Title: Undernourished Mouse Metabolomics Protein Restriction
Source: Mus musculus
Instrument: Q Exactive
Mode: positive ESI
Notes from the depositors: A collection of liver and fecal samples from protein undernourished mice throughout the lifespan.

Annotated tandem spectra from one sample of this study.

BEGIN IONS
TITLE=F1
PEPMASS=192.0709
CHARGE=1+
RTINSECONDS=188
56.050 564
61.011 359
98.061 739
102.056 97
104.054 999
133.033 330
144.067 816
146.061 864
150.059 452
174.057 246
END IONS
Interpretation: C7H13NO3S, seen as [M+H]+. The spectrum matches N-acetyl-dl-methionine, CSCCC(N=C(C)O)C(=O)O (MSI level 2). The isomer CCCC(=O)NC(CS)C(=O)O fits about as well.
Annotated peaks: m/z 150.059 C5H12NO2S+ loss of C2H2O; m/z 144.067 C6H10NO3+ loss of CH4S; m/z 133.033 C5H9O2S+ loss of C2H5NO; m/z 104.054 C4H10NS+ loss of C3H4O3; m/z 102.056 C4H8NO2+ loss of C3H6OS; m/z 98.061 C5H8NO+ loss of C2H6O2S; m/z 61.011 C2H5S+; m/z 56.050 C3H6N+

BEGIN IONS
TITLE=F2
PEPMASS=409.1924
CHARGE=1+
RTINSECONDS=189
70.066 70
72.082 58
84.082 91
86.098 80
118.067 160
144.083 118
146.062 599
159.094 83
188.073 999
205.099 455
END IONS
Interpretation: Ion formula C22H25N4O4+; adduct and structure open. Class: Indoles and derivatives.
Structure candidates for C11H12N2O2 [2M+H]+, most likely first: Tryptophan, NC(Cc1c[nH]c2ccccc12)C(=O)O, p=30%; something else, p=70%
Annotated peaks: m/z 205.099 C11H13N2O2+; m/z 188.073 C11H10NO2+; m/z 159.094 C10H11N2+; m/z 146.062 C9H8NO+; m/z 144.083 C10H10N+; m/z 118.067 C8H8N+; m/z 86.098 C5H12N+; m/z 84.082 C5H10N+; m/z 72.082 C4H10N+; m/z 70.066 C4H8N+

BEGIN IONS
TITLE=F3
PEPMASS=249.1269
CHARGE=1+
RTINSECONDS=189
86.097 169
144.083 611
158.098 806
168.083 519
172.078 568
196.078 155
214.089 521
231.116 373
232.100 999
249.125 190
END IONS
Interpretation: Likely formula C13H16N2O3 ([M+H]+, ion C13H17N2O3+).
Structure candidates for C13H16N2O3 [M+H]+, most likely first: 2-amino-3-[2-(2-hydroxyethyl)-1H-indol-3-yl]propanoic acid, NC(Cc1c(CCO)[nH]c2ccccc12)C(=O)O, p=19%; NC(CC12OCCC1Nc1ccccc12)C(=O)O, p=3%; NC(CC12CCOC1Nc1ccccc12)C(=O)O, p=3%; something else, p=75%
Annotated peaks: m/z 249.125 precursor; m/z 232.100 C13H14NO3+ loss of NH3; m/z 231.116 C13H15N2O2+ loss of H2O; m/z 214.089 C13H12NO2+ loss of H2O + NH3; m/z 196.078 C13H10NO+ loss of 2 H2O + NH3; m/z 172.078 C11H10NO+ loss of C2H7NO2; m/z 168.083 C12H10N+ loss of CH7NO3; m/z 158.098 C11H12N+ loss of C2H5NO3; m/z 144.083 C10H10N+; m/z 86.097 C5H12N+

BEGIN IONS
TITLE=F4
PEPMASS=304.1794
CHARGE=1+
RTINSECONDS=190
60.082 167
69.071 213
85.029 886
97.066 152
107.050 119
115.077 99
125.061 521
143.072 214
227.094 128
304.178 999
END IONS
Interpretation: Lipid: CAR 7:1;O2 (C14H25NO6, [M+H]+).
Annotated peaks: m/z 304.178 precursor; m/z 227.094 C11H15O5+ loss of C3H11NO; m/z 143.072 C7H11O3+; m/z 125.061 C7H9O2+; m/z 115.077 C6H11O2+; m/z 107.050 C7H7O+; m/z 97.066 C6H9O+; m/z 85.029 C4H5O2+; m/z 69.071 C5H9+; m/z 60.082 C3H10N+

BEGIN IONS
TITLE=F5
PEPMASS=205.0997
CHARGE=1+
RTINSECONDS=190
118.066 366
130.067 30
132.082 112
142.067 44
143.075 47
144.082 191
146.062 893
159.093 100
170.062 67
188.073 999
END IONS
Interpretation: Ion formula C11H13N2O2+; adduct and structure open. Class: Indoles and derivatives.
Annotated peaks: m/z 188.073 C11H10NO2+ loss of NH3; m/z 170.062 C11H8NO+ loss of H2O + NH3; m/z 159.093 C10H11N2+ loss of CH2O2; m/z 146.062 C9H8NO+ loss of C2H5NO; m/z 144.082 C10H10N+ loss of CH3NO2; m/z 142.067 C10H8N+ loss of CH5NO2; m/z 132.082 C9H10N+ loss of C2H3NO2; m/z 118.066 C8H8N+ loss of C3H5NO2

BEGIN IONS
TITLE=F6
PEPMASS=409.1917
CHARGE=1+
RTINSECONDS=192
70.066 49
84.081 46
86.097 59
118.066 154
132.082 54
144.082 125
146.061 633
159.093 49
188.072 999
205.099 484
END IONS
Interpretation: Ion formula C22H25N4O4+; adduct and structure open. Class: Indoles and derivatives.
Structure candidates for C11H12N2O2 [2M+H]+, most likely first: Tryptophan, NC(Cc1c[nH]c2ccccc12)C(=O)O, p=30%; something else, p=70%
Annotated peaks: m/z 205.099 C11H13N2O2+; m/z 188.072 C11H10NO2+; m/z 159.093 C10H11N2+; m/z 146.061 C9H8NO+; m/z 144.082 C10H10N+; m/z 132.082 C9H10N+; m/z 118.066 C8H8N+; m/z 86.097 C5H12N+; m/z 84.081 C5H10N+; m/z 70.066 C4H8N+

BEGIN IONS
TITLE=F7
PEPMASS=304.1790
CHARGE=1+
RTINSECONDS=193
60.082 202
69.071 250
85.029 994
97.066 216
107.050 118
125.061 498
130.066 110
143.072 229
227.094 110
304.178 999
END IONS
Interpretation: CAR 7:1;O2, C14H25NO6, [M+H]+; acylcarnitine by its class-specific fragments. The places of the oxygens and of any double bond are not determined.
Annotated peaks: m/z 304.178 precursor; m/z 227.094 C11H15O5+ loss of C3H11NO; m/z 143.072 C7H11O3+; m/z 130.066 C9H8N+; m/z 125.061 C7H9O2+; m/z 107.050 C7H7O+; m/z 97.066 C6H9O+; m/z 85.029 C4H5O2+; m/z 69.071 C5H9+; m/z 60.082 C3H10N+

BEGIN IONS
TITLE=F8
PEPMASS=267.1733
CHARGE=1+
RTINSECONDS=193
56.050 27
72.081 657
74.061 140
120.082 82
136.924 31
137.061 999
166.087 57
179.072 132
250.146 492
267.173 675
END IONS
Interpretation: Ion formula C14H23N2O3+; adduct and structure open.
Annotated peaks: m/z 267.173 precursor; m/z 250.146 C14H20NO3+ loss of NH3; m/z 179.072 C10H11O3+ loss of C4H12N2; m/z 166.087 C9H12NO2+; m/z 137.061 C8H9O2+; m/z 120.082 C8H10N+; m/z 74.061 C3H8NO+; m/z 72.081 C4H10N+

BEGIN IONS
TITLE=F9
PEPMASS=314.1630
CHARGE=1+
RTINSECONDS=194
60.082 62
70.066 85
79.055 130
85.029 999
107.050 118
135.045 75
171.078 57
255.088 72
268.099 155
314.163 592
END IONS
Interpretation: Ion formula C15H24NO6+; adduct and structure open.
Annotated peaks: m/z 314.163 precursor; m/z 255.088 C12H15O6+ loss of C3H9N; m/z 135.045 C8H7O2+; m/z 107.050 C7H7O+; m/z 85.029 C4H5O2+; m/z 79.055 C6H7+; m/z 70.066 C4H8N+; m/z 60.082 C3H10N+

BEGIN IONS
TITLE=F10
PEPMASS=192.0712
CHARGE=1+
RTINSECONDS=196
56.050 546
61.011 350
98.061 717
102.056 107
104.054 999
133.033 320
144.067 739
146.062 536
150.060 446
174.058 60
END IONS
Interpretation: Best structure, with high confidence: N-acetyl-dl-methionine, CSCCC(NC(C)=O)C(=O)O (C7H13NO3S, [M+H]+).
Structure candidates for C7H13NO3S [M+H]+, most likely first: N-acetyl-dl-methionine, CSCCC(NC(C)=O)C(=O)O, p=91%; something else, p=9%
Annotated peaks: m/z 150.060 C5H12NO2S+ loss of C2H2O; m/z 144.067 C6H10NO3+ loss of CH4S; m/z 133.033 C5H9O2S+ (piece *C(CCSC)C(=O)O); m/z 104.054 C4H10NS+ loss of C3H4O3; m/z 102.056 C4H8NO2+ loss of C3H6OS; m/z 98.061 C5H8NO+ loss of C2H6O2S; m/z 61.011 C2H5S+; m/z 56.050 C3H6N+

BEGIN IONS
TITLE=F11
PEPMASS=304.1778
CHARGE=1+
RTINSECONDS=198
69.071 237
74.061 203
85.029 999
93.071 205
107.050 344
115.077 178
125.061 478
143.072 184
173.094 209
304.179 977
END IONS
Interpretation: Level 3: CAR 7:1;O2 | C14H25NO6 | [M+H]+.
Annotated peaks: m/z 304.179 precursor; m/z 143.072 C7H11O3+; m/z 125.061 C7H9O2+; m/z 115.077 C6H11O2+; m/z 107.050 C7H7O+; m/z 93.071 C7H9+; m/z 85.029 C4H5O2+; m/z 74.061 C3H8NO+; m/z 69.071 C5H9+

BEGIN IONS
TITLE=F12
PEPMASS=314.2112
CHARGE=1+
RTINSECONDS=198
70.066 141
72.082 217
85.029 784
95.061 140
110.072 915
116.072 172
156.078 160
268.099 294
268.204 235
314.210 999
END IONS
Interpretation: Ion formula C15H28N3O4+; adduct and structure open.
Annotated peaks: m/z 314.210 precursor; m/z 268.204 C14H26N3O2+ loss of CH2O2; m/z 156.078 C6H10N3O2+; m/z 116.072 C5H10NO2+; m/z 110.072 C5H8N3+; m/z 95.061 C5H7N2+; m/z 85.029 C4H5O2+; m/z 72.082 C4H10N+; m/z 70.066 C4H8N+

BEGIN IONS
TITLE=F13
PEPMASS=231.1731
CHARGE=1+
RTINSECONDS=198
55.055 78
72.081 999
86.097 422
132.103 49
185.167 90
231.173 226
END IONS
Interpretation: Likely formula C11H22N2O3 ([M+H]+, ion C11H23N2O3+). Class: Carboxylic acids and derivatives.
Structure candidates for C11H22N2O3 [M+H]+, most likely first: Valylleucine, CC(C)CC(NC(=O)C(N)C(C)C)C(=O)O, p=8%; ValylIsoleucine, CCC(C)C(NC(=O)C(N)C(C)C)C(=O)O, p=5%; something else, p=87%
Annotated peaks: m/z 231.173 precursor; m/z 185.167 C10H21N2O+ loss of CH2O2; m/z 132.103 C6H14NO2+ loss of C5H9NO; m/z 86.097 C5H12N+; m/z 72.081 C4H10N+; m/z 55.055 C4H7+

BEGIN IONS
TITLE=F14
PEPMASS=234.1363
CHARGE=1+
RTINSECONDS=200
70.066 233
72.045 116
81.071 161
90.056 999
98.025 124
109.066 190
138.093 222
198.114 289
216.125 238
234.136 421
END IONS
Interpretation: Likely formula C10H19NO5 ([M+H]+, ion C10H20NO5+).
Structure candidates for C10H19NO5 [M+H]+, most likely first: CC(O)C(C)(C)C(O)C(=O)NCCC(=O)O, p=20%; CCC(C)(CO)C(O)C(=O)NCCC(=O)O (in silico), p=10%; CC(C)(CCO)C(O)C(=O)NCCC(=O)O, p=3%; something else, p=67%
Annotated peaks: m/z 234.136 precursor; m/z 216.125 C10H18NO4+ loss of H2O; m/z 198.114 C10H16NO3+ loss of 2 H2O; m/z 138.093 C8H12NO+ loss of C2H8O4; m/z 109.066 C7H9O+; m/z 98.025 C4H4NO2+; m/z 90.056 C3H8NO2+; m/z 81.071 C6H9+; m/z 72.045 C3H6NO+; m/z 70.066 C4H8N+

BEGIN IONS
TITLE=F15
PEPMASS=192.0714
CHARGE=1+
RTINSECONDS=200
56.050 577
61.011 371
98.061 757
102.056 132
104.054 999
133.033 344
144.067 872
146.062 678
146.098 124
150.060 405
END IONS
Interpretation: Best structure, with high confidence: N-acetyl-dl-methionine, CSCCC(NC(C)=O)C(=O)O (C7H13NO3S, [M+H]+). Class: Carboxylic acids and derivatives.
Structure candidates for C7H13NO3S [M+H]+, most likely first: N-acetyl-dl-methionine, CSCCC(NC(C)=O)C(=O)O, p=90%; something else, p=10%
Annotated peaks: m/z 150.060 C5H12NO2S+ loss of C2H2O; m/z 144.067 C6H10NO3+ loss of CH4S; m/z 133.033 C5H9O2S+ (piece *C(CCSC)C(=O)O); m/z 104.054 C4H10NS+ loss of C3H4O3; m/z 102.056 C4H8NO2+ loss of C3H6OS; m/z 98.061 C5H8NO+ loss of C2H6O2S; m/z 61.011 C2H5S+; m/z 56.050 C3H6N+

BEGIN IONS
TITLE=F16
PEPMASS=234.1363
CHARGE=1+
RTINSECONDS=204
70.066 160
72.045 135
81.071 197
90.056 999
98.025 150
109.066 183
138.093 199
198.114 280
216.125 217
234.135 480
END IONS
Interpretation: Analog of pantothenic acid (CC(C)(CO)C(O)C(=O)NCCC(=O)O); mass difference +14.0157, +CH2. So [M+H]+ of C10H19NO5. Most simply one more CH2 (methylated form or homolog), position undetermined. The formula is firmer than the structure.
Annotated peaks: m/z 234.135 precursor; m/z 216.125 C10H18NO4+ loss of H2O; m/z 198.114 C10H16NO3+ loss of 2 H2O; m/z 138.093 C8H12NO+ loss of C2H8O4; m/z 109.066 C7H9O+; m/z 98.025 C4H4NO2+; m/z 90.056 C3H8NO2+; m/z 81.071 C6H9+; m/z 72.045 C3H6NO+

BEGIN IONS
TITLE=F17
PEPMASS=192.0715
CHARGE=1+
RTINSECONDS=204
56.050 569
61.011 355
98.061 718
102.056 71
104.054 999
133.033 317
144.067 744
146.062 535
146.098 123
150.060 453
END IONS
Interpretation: Best structure, with high confidence: N-acetyl-dl-methionine, CSCCC(NC(C)=O)C(=O)O (C7H13NO3S, [M+H]+).
Structure candidates for C7H13NO3S [M+H]+, most likely first: N-acetyl-dl-methionine, CSCCC(NC(C)=O)C(=O)O, p=90%; something else, p=10%
Annotated peaks: m/z 150.060 C5H12NO2S+ loss of C2H2O; m/z 144.067 C6H10NO3+ loss of CH4S; m/z 133.033 C5H9O2S+ (piece *C(CCSC)C(=O)O); m/z 104.054 C4H10NS+ loss of C3H4O3; m/z 102.056 C4H8NO2+ loss of C3H6OS; m/z 98.061 C5H8NO+ loss of C2H6O2S; m/z 61.011 C2H5S+; m/z 56.050 C3H6N+

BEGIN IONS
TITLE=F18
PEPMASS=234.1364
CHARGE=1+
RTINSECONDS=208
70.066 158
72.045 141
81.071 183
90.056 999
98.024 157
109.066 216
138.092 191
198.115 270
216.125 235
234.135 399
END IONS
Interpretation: Likely formula C10H19NO5 ([M+H]+, ion C10H20NO5+).
Structure candidates for C10H19NO5 [M+H]+, most likely first: CC(O)C(C)(C)C(O)C(=O)NCCC(=O)O, p=20%; CCC(C)(CO)C(O)C(=O)NCCC(=O)O (in silico), p=10%; CC(C)(CCO)C(O)C(=O)NCCC(=O)O, p=3%; something else, p=67%
Annotated peaks: m/z 234.135 precursor; m/z 216.125 C10H18NO4+ loss of H2O; m/z 198.115 C10H16NO3+ loss of 2 H2O; m/z 138.092 C8H12NO+ loss of C2H8O4; m/z 109.066 C7H9O+; m/z 98.024 C4H4NO2+; m/z 90.056 C3H8NO2+; m/z 81.071 C6H9+; m/z 72.045 C3H6NO+; m/z 70.066 C4H8N+

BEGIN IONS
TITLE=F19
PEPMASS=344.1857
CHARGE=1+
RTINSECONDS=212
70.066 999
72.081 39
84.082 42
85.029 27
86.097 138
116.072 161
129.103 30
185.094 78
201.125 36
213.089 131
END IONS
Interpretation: Likely formula C15H25N3O6 ([M+H]+, ion C15H26N3O6+). Class: Polypeptides.
Structure candidates for C15H25N3O6 [M+H]+, most likely first: Ile-Asp-Pro, CCC(C)C(N)C(=O)NC(CC(=O)O)C(=O)N1CCCC1C(=O)O, p=49%; Leu-Asp-Pro, CC(C)CC(N)C(=O)NC(CC(=O)O)C(=O)N1CCCC1C(=O)O, p=11%; something else, p=40%
Annotated peaks: m/z 213.089 C9H13N2O4+; m/z 185.094 C8H13N2O3+; m/z 116.072 C5H10NO2+; m/z 86.097 C5H12N+; m/z 84.082 C5H10N+; m/z 70.066 C4H8N+

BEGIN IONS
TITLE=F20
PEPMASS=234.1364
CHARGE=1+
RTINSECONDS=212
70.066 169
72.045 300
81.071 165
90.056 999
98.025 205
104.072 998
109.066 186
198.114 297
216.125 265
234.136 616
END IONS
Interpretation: Likely formula C10H19NO5 ([M+H]+, ion C10H20NO5+).
Structure candidates for C10H19NO5 [M+H]+, most likely first: CC(O)C(C)(C)C(O)C(=O)NCCC(=O)O, p=17%; something else, p=83%
Annotated peaks: m/z 234.136 precursor; m/z 216.125 C10H18NO4+ loss of H2O; m/z 198.114 C10H16NO3+ loss of 2 H2O; m/z 109.066 C7H9O+; m/z 104.072 C4H10NO2+; m/z 98.025 C4H4NO2+; m/z 90.056 C3H8NO2+; m/z 81.071 C6H9+; m/z 72.045 C3H6NO+; m/z 70.066 C4H8N+
